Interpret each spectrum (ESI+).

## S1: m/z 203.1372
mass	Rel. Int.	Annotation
86.096	1.000	C5H12N+
87.098	0.127
203.137	0.400	C9H19N2O3+ (precursor)
ID: C9H19N2O3+; most likely C9H18N2O3 as [M+H]+. No structure assigned. Class: Carboxylic acids and derivatives. Confidence 0.94. RT = 0.5 min

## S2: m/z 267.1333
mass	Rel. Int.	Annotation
100.074	0.106	C5H10NO+
110.073	0.044
120.080	1.000	C8H10N+
121.085	0.176
149.062	0.032
166.086	0.499	C9H12NO2+
167.088	0.322
168.094	0.043
267.133	0.106	C13H19N2O4+ (precursor)
ID: The ion is C13H19N2O4+. Class: Carboxylic acids and derivatives. Confidence 0.99. RT = 0.7 min

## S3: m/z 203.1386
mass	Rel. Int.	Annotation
84.081	0.133	C5H10N+
86.096	0.473	C5H12N+
88.038	0.079	C3H6NO2+
97.029	0.072
97.987	0.057
112.002	0.053
114.970	0.116
132.101	1.000	C6H14NO2+ loss of C3H5NO
133.110	0.144
134.041	0.057
141.057	0.057
155.121	0.068
156.138	0.112
157.117	0.085
157.133	0.247	C8H17N2O+ loss of CH2O2
158.961	0.068
159.038	0.085
185.162	0.061
186.096	0.057
189.007	0.059
194.112	0.066
203.139	0.832	C9H19N2O3+ (precursor)
ID: C9H19N2O3+; most likely C9H18N2O3 as [M+H]+. No structure assigned. Class: Carboxylic acids and derivatives. Confidence 0.95. RT = 0.8 min.
Chance of each structure for C9H18N2O3 [M+H]+: Ala-Ile, CCC(C)C(NC(=O)C(C)N)C(=O)O, p=0.34; Ala-Leu, CC(C)CC(NC(=O)C(C)N)C(=O)O, p=0.28; not listed, p=0.38

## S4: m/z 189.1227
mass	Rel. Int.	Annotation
75.053	0.072
86.095	0.328	C5H12N+
132.102	0.453	C6H14NO2+ loss of C2H3NO
143.117	1.000	C7H15N2O+ loss of CH2O2
189.122	0.540	C8H17N2O3+ (precursor)
ID: C8H17N2O3+; most likely C8H16N2O3 as [M+H]+. No structure assigned. Class: Carboxylic acids and derivatives. Confidence 0.98. RT = 0.8 min.
Chance of each structure for C8H16N2O3 [M+H]+: Gly-Ile, CCC(C)C(NC(=O)CN)C(=O)O, p=0.17; not listed, p=0.83

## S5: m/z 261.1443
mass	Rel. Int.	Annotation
83.060	0.068	C4H7N2+
84.045	0.327	C4H6NO+
86.095	0.578	C5H12N+
102.056	0.106
116.014	0.039
129.063	0.114
130.067	0.047
132.101	0.251	C6H14NO2+
133.106	0.040
136.063	0.066
148.111	0.045	C10H14N+
158.131	0.037
178.103	0.041
185.127	0.053	C9H17N2O2+ loss of C2H4O3
197.127	1.000	C10H17N2O2+ loss of CH2O2 + H2O
198.130	0.123
214.049	0.048
242.149	0.182
243.130	0.728
244.139	0.107
252.139	0.041
258.139	0.044
ID: C11H21N2O5+; most likely C11H20N2O5 as [M+H]+. No structure assigned. Class: Carboxylic acids and derivatives. Confidence 0.96. RT = 0.8 min.
Chance of each structure for C11H20N2O5 [M+H]+: glutamylisoleucine, CCC(C)C(NC(=O)C(N)CCC(=O)O)C(=O)O, p=0.43; Glu-Leu, CC(C)CC(NC(=O)C(N)CCC(=O)O)C(=O)O, p=0.03; gamma-Glu-Ile, CCC(C)C(NC(=O)CCC(N)C(=O)O)C(=O)O, p=0.03; not listed, p=0.51

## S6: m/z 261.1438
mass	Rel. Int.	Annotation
83.059	0.070
84.043	0.171	C4H6NO+
84.081	0.039
86.096	0.281	C5H12N+
87.100	0.037
102.053	0.075
129.064	0.136	C5H9N2O2+
130.083	0.030
132.098	0.121
133.105	0.059
143.117	0.082	C7H15N2O+
171.112	0.035
196.147	0.030
197.127	0.534	C10H17N2O2+ loss of CH2O2 + H2O
198.131	0.103
215.139	0.073	C10H19N2O3+ loss of CH2O2
225.124	0.049
242.150	0.182
243.132	1.000	C11H19N2O4+ loss of H2O
244.138	0.142
245.135	0.031
261.144	0.130	C11H21N2O5+ (precursor)
ID: C11H21N2O5+; most likely C11H20N2O5 as [M+H]+. No structure assigned. Class: Carboxylic acids and derivatives. Confidence 0.97. RT = 0.8 min.
Chance of each structure for C11H20N2O5 [M+H]+: Glu-Leu, CC(C)CC(NC(=O)C(N)CCC(=O)O)C(=O)O, p=0.17; glutamylisoleucine, CCC(C)C(NC(=O)C(N)CCC(=O)O)C(=O)O, p=0.14; gamma-Glutamylleucine, CC(C)CC(NC(=O)CCC(N)C(=O)O)C(=O)O, p=0.05; not listed, p=0.64

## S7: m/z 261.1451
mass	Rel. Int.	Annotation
84.044	0.344	C4H6NO+
84.079	0.101	C5H10N+
86.096	0.322	C5H12N+
87.105	0.043
101.067	0.033
102.056	0.177
129.073	0.041
132.101	0.475	C6H14NO2+
143.116	0.123
151.944	0.033
171.112	0.086	C8H15N2O2+ loss of C3H6O3
197.128	0.639	C10H17N2O2+ loss of CH2O2 + H2O
198.134	0.053
225.120	0.061
242.148	0.035
243.132	1.000	C11H19N2O4+ loss of H2O
244.139	0.217
ID: C11H21N2O5+; most likely C11H20N2O5 as [M+H]+. No structure assigned. Class: Carboxylic acids and derivatives. Confidence 0.97. RT = 1.0 min.
Chance of each structure for C11H20N2O5 [M+H]+: Glu-Leu, CC(C)CC(NC(=O)C(N)CCC(=O)O)C(=O)O, p=0.17; glutamylisoleucine, CCC(C)C(NC(=O)C(N)CCC(=O)O)C(=O)O, p=0.14; gamma-Glutamylleucine, CC(C)CC(NC(=O)CCC(N)C(=O)O)C(=O)O, p=0.05; not listed, p=0.64

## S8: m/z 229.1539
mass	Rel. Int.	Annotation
86.095	0.561	C5H12N+
102.970	0.047
110.023	0.045	C5H4NO2+
116.069	0.995	C5H10NO2+
117.073	0.087
132.102	0.109	C6H14NO2+ loss of C5H7NO
168.067	0.034
173.045	0.032
174.108	0.040
181.950	0.051
184.014	0.060
185.163	0.104	C10H21N2O+ loss of CO2
197.935	0.040
200.136	0.031
204.968	0.036
205.098	0.040
211.095	0.036
220.056	0.056
223.048	0.035
229.154	1.000	C11H21N2O3+ (precursor)
ID: C11H21N2O3+; most likely C11H20N2O3 as [M+H]+. No structure assigned. Confidence 0.95. RT = 1.5 min.
Chance of each structure for C11H20N2O3 [M+H]+: H-Ile-Pro-OH, CCC(C)C(N)C(=O)N1CCCC1C(=O)O, p=0.15; Leucylproline, CC(C)CC(N)C(=O)N1CCCC1C(=O)O, p=0.09; not listed, p=0.76

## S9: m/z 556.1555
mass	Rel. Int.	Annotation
81.033	0.095	C5H5O+
136.060	1.000
137.061	0.104
225.088	0.077
556.158	0.187	C20H27N7O10P+ (precursor)
ID: The ion is C20H27N7O10P+. Confidence 0.97. RT = 1.8 min

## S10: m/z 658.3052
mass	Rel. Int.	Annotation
120.081	0.037
171.046	0.035
185.089	0.038	C6H12F3N2O+
204.098	0.150
213.085	0.200	C9H13N2O4+
215.144	0.056	C12H20FO2+
256.092	0.028
269.143	0.035
284.079	0.035
319.134	0.053
329.112	0.037
348.151	0.030
398.167	0.053
416.179	0.516
417.181	0.142
418.192	0.029
448.158	0.031
461.024	0.028
484.123	0.029
640.299	0.146	C35H41F3N3O5+ loss of H2O
641.301	0.053
658.305	1.000	C35H43F3N3O6+ (precursor)
ID: Level 4: C35H42F3N3O6 | [M+H]+. RT = 2.1 min

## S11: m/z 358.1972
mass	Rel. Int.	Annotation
84.044	0.101	C4H6NO+
86.095	0.457	C5H12N+
87.043	0.160	C4H7O2+
116.071	1.000	C5H10NO2+
118.086	0.188	C5H12NO2+
132.101	0.090	C6H14NO2+
141.067	0.073
152.108	0.058
170.120	0.093
183.111	0.079	C9H15N2O2+
197.130	0.241	C15H17+
215.136	0.625	C10H19N2O3+
216.149	0.052	C13H18N3+
225.122	0.087	C11H17N2O3+
229.152	0.069	C11H21N2O3+
243.132	0.486	C11H19N2O4+
272.171	0.072
307.172	0.099
340.180	0.087
341.204	0.080
342.213	0.058
358.201	0.260
ID: C16H28N3O6+; most likely C16H27N3O6 as [M+H]+. No structure assigned. Class: Carboxylic acids and derivatives. Confidence 0.94. RT = 2.2 min.
Chance of each structure for C16H27N3O6 [M+H]+: Glu-Leu-Pro, CC(C)CC(NC(=O)C(N)CCC(=O)O)C(=O)N1CCCC1C(=O)O, p=0.26; Glu-Ile-Pro, CCC(C)C(NC(=O)C(N)CCC(=O)O)C(=O)N1CCCC1C(=O)O, p=0.12; not listed, p=0.62

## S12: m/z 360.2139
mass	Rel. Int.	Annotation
86.097	0.304	C5H12N+
102.055	0.114	C4H8NO2+
116.071	0.551	C5H10NO2+
117.073	0.077
118.086	0.366	C5H12NO2+
129.063	0.132
170.116	0.062	C9H16NO2+
197.128	0.309	C10H17N2O2+
198.131	0.057
199.114	0.087
200.141	0.056	C14H18N+
215.140	1.000	C13H17N3+•
225.124	0.110	C14H15N3+•
231.169	0.153	C11H23N2O3+
243.136	0.408	C14H17N3O+•
244.143	0.089
307.173	0.051
340.210	0.052
341.218	0.095
342.211	0.077
343.204	0.074
358.196	0.073
ID: C16H30N3O6+; most likely C16H29N3O6 as [M+H]+. No structure assigned. Confidence 0.95. RT = 2.2 min.
Chance of each structure for C16H29N3O6 [M+H]+: Glu-Ile-Val, CCC(C)C(NC(=O)C(N)CCC(=O)O)C(=O)NC(C(=O)O)C(C)C, p=0.07; Glu-Leu-Val, CC(C)CC(NC(=O)C(N)CCC(=O)O)C(=O)NC(C(=O)O)C(C)C, p=0.07; not listed, p=0.86

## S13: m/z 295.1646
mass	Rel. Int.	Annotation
86.097	0.074	C5H12N+
119.049	0.045	C8H7O+
136.075	1.000	C8H10NO+
137.076	0.102
278.139	0.035
295.163	0.229	C15H23N2O4+ (precursor)
ID: H-Tyr-Leu-OH, CC(C)CC(NC(=O)C(N)Cc1ccc(O)cc1)C(=O)O or a close isomer (C15H22N2O4, [M+H]+). Class: Carboxylic acids and derivatives. Confidence 0.90. RT = 2.2 min.
Chance of each structure for C15H22N2O4 [M+H]+: H-Tyr-Leu-OH, CC(C)CC(NC(=O)C(N)Cc1ccc(O)cc1)C(=O)O, p=0.38; H-Tyr-Ile-OH, CCC(C)C(NC(=O)C(N)Cc1ccc(O)cc1)C(=O)O, p=0.09; not listed, p=0.53

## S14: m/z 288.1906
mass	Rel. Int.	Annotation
86.096	0.270	C5H12N+
116.069	0.179	C5H10NO2+
117.072	0.092
118.087	0.138
129.102	0.253	C6H13N2O+
130.103	0.063
132.062	0.038
132.100	0.095
134.106	0.038
143.117	1.000	C7H15N2O+
144.126	0.130
145.031	0.039
146.124	0.041
156.972	0.036
157.099	0.203	C12H13+
171.090	0.037
171.112	0.475	C8H15N2O2+
172.118	0.061
175.109	0.037
191.074	0.037
244.182	0.057
253.996	0.049
ID: C13H26N3O4+; most likely C13H25N3O4 as [M+H]+. No structure assigned. Confidence 0.95. RT = 2.3 min.
Chance of each structure for C13H25N3O4 [M+H]+: Gly-Ile-Val, CCC(C)C(NC(=O)CN)C(=O)NC(C(=O)O)C(C)C, p=0.17; Gly-Leu-Val, CC(C)CC(NC(=O)CN)C(=O)NC(C(=O)O)C(C)C, p=0.09; Gly-Val-Ile, CCC(C)C(NC(=O)C(NC(=O)CN)C(C)C)C(=O)O, p=0.03; not listed, p=0.71

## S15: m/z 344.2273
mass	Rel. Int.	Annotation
89.059	0.379	C4H9O2+ from *CCOCCO
133.085	0.332	C6H13O3+ from *CCOCCOCCO
177.112	0.125	C8H17O4+ from *CCOCCOCCOCCO
186.123	0.057
200.139	0.036
214.118	0.049
221.137	0.048
283.179	0.036
327.200	1.000	C14H31O8+ loss of NH3
328.202	0.206
344.227	0.085	C14H34NO8+ (precursor)
ID: heptaethylene glycol, OCCOCCOCCOCCOCCOCCOCCO; C14H30O8, [M+NH4]+. No standard was run. Class: Organooxygen compounds. Confidence 0.97. RT = 2.3 min.
Chance of each structure for C14H30O8 [M+NH4]+: heptaethylene glycol, OCCOCCOCCOCCOCCOCCOCCO, p=0.97; not listed, p=0.03

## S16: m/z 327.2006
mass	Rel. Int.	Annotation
89.059	0.937	C4H9O2+
90.063	0.040
133.085	0.937	C6H13O3+
134.088	0.055
177.111	0.384	C8H17O4+
178.114	0.029
221.138	0.067
239.148	0.082	C10H23O6+ loss of C4H8O2
283.175	0.082	C12H27O7+ loss of C2H4O
327.200	1.000	C14H31O8+ (precursor)
ID: The ion is C14H31O8+. Class: Organooxygen compounds. Confidence 1.00. RT = 2.3 min

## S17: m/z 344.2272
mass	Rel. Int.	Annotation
89.059	0.341	C4H9O2+ from *CCOCCO
133.085	0.353	C6H13O3+ from *CCOCCOCCO
177.111	0.132	C8H17O4+ from *CCOCCOCCOCCO
221.137	0.044
327.201	1.000	C14H31O8+ loss of NH3
328.204	0.153
344.227	0.067	C14H34NO8+ (precursor)
ID: heptaethylene glycol, OCCOCCOCCOCCOCCOCCOCCO; C14H30O8, [M+NH4]+. No standard was run. Class: Organooxygen compounds. Confidence 0.97. RT = 2.3 min.
Chance of each structure for C14H30O8 [M+NH4]+: heptaethylene glycol, OCCOCCOCCOCCOCCOCCOCCO, p=0.97; not listed, p=0.03

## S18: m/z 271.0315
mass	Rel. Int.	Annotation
86.095	0.032
92.049	0.105	C6H6N+
105.067	0.040
108.042	0.153	C4H4N4+•
116.030	0.042
135.079	0.045
156.010	1.000	C6H6NO2S+
157.012	0.046
158.003	0.050
159.150	0.038
247.054	0.030
251.161	0.032
269.175	0.075
271.030	0.552	C9H11N4O2S2+ (precursor)
ID: Level 3: C9H10N4O2S2 | [M+H]+ | sulfamethizole or isomer | Cc1nnc(NS(=O)(=O)c2ccc(N)cc2)s1. Compound class: Benzenoids > Benzene and substituted derivatives. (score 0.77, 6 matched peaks). RT = 2.5 min

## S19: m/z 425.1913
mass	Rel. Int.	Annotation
116.068	0.115
120.079	0.191	C8H10N+
130.066	0.107
132.078	0.069
156.077	0.055
172.076	0.057
198.095	0.097
229.115	0.052
242.102	0.061	C11H16NO5+
246.113	0.166	C17H14N2+•
247.120	0.107	C17H15N2+
263.136	0.310	C14H19N2O3+
264.123	0.751	C14H18NO4+
341.149	0.256	C19H21N2O4+ loss of CH8O4
342.149	0.078
389.169	0.931	C20H25N2O6+ loss of 2 H2O
390.172	0.088
407.181	0.649	C20H27N2O7+ loss of H2O
408.181	0.083
423.165	0.076
423.196	0.059
425.192	1.000	C20H29N2O8+ (precursor)
ID: C20H29N2O8+; most likely C20H28N2O8 as [M+H]+. No structure assigned. Class: Carboxylic acids and derivatives. Confidence 0.93. RT = 2.5 min.
Chance of each structure for C20H28N2O8 [M+H]+: O=C(CNC(Cc1ccccc1)C(=O)N1CCCC1C(=O)O)C(O)C(O)C(O)CO (in silico), p=0.11; O=C(O)C1CCCN1C(=O)C(Cc1ccccc1)NCC1(O)OC(CO)C(O)C1O (in silico), p=0.04; not listed, p=0.85

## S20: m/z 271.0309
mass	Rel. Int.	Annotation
92.048	0.135	C6H6N+ from *c1ccc(N)cc1
108.044	0.123	C6H6NO+
116.026	0.056	C3H6N3S+
156.010	1.000	C6H6NO2S+ from *S(=O)(=O)c1ccc(N)cc1
157.013	0.088
271.030	0.550	C9H11N4O2S2+ (precursor)
ID: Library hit: sulfamethizole; C9H10N4O2S2; [M+H]+; Cc1nnc(NS(=O)(=O)c2ccc(N)cc2)s1. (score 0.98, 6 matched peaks). RT = 2.5 min

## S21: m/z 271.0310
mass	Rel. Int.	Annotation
92.048	0.124	C6H6N+ from *c1ccc(N)cc1
108.043	0.173	C6H6NO+
156.010	1.000	C6H6NO2S+ from *S(=O)(=O)c1ccc(N)cc1
157.014	0.056
271.031	0.513	C9H11N4O2S2+ (precursor)
ID: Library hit: sulfamethizole; C9H10N4O2S2; [M+H]+; Cc1nnc(NS(=O)(=O)c2ccc(N)cc2)s1. RT = 2.5 min

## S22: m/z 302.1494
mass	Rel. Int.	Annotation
84.044	0.035
86.097	0.045
114.055	0.091
116.070	0.177
128.063	0.042
130.065	0.083
130.082	0.042
132.079	0.293
133.082	0.039
141.062	0.041
142.064	0.037
144.080	0.038	C10H10N+
145.083	0.049
159.090	1.000	C10H11N2+
160.093	0.111
170.056	0.236
171.076	0.115
244.167	0.050
257.126	0.036	C15H17N2O2+ loss of CH3NO
285.122	0.744	C16H17N2O3+ loss of NH3
286.126	0.139
302.149	0.342	C16H20N3O3+ (precursor)
ID: Tentative: trp-pro (C16H19N3O3, [M+H]+), NC(Cc1c[nH]c2ccccc12)C(=O)N1CCCC1C(=O)O, or a close isomer. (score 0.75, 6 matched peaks). RT = 2.6 min

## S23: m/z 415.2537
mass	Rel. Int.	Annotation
87.043	0.043	C4H7O2+
89.059	0.953	C4H9O2+ from *CCOCCO
133.085	1.000	C6H13O3+ from *CCOCCOCCO
134.088	0.060
177.111	0.508	C8H17O4+ from *CCOCCOCCOCCO
221.137	0.150	C10H21O5+ from *CCOCCOCCOCCOCCO
265.165	0.057
283.173	0.036	C12H27O7+ from *OCCOCCOCCOCCOCCOCCO
309.191	0.034	C14H29O7+ from *CCOCCOCCOCCOCCOCCOCCO
327.201	0.061
371.228	0.071
415.253	0.981	C18H39O10+ (precursor)
ID: Neutral formula C18H38O10 ([M+H]+); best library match Nonaethylene glycol, SMILES C(COCCOCCOCCOCCOCCOCCOCCO)OCCO. RT = 2.6 min

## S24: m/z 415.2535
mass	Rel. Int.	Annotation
87.044	0.039	C4H7O2+
89.059	0.792	C4H9O2+ from *CCOCCO
90.062	0.035
133.085	1.000	C6H13O3+ from *CCOCCOCCO
134.088	0.048
177.111	0.500	C8H17O4+ from *CCOCCOCCOCCO
178.114	0.038
221.137	0.151	C10H21O5+ from *CCOCCOCCOCCOCCO
265.164	0.055	C12H25O6+ from *CCOCCOCCOCCOCCOCCO
309.190	0.033	C14H29O7+ from *CCOCCOCCOCCOCCOCCOCCO
327.200	0.066	C14H31O8+ from *OCCOCCOCCOCCOCCOCCOCCO
371.227	0.083	C16H35O9+ loss of C2H4O
415.253	0.979	C18H39O10+ (precursor)
ID: Level 2: Nonaethylene glycol | C18H38O10 | [M+H]+ | OCCOCCOCCOCCOCCOCCOCCOCCOCCO. RT = 2.6 min

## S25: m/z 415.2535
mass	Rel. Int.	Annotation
87.044	0.032	C4H7O2+
89.059	0.743	C4H9O2+ from *CCOCCO
90.062	0.032
131.070	0.030	C6H11O3+
133.085	0.963	C6H13O3+ from *CCOCCOCCO
134.088	0.058
177.111	0.504	C8H17O4+ from *CCOCCOCCOCCO
178.114	0.038
221.137	0.155	C10H21O5+ from *CCOCCOCCOCCOCCO
265.165	0.059
283.174	0.036	C12H27O7+ from *OCCOCCOCCOCCOCCOCCO
309.189	0.036	C14H29O7+ from *CCOCCOCCOCCOCCOCCOCCO
327.201	0.054	C14H31O8+ from *OCCOCCOCCOCCOCCOCCOCCO
371.228	0.081
415.253	1.000	C18H39O10+ (precursor)
ID: C18H38O10, seen as [M+H]+. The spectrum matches Nonaethylene glycol, OCCOCCOCCOCCOCCOCCOCCOCCOCCO (MSI level 2). Compound class: Organooxygen compounds. RT = 2.6 min

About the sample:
Sample origin: Homo sapiens
MS platform: maXis impact HD
Preparation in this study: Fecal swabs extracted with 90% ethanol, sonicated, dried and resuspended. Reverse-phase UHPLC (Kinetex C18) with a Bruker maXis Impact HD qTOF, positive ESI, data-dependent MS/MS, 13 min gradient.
Material: stool (fecal swab)
Method: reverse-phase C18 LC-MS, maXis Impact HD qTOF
Extract: 90% ethanol-water
Project: American Gut Phase 1 - Metabolomics
Repository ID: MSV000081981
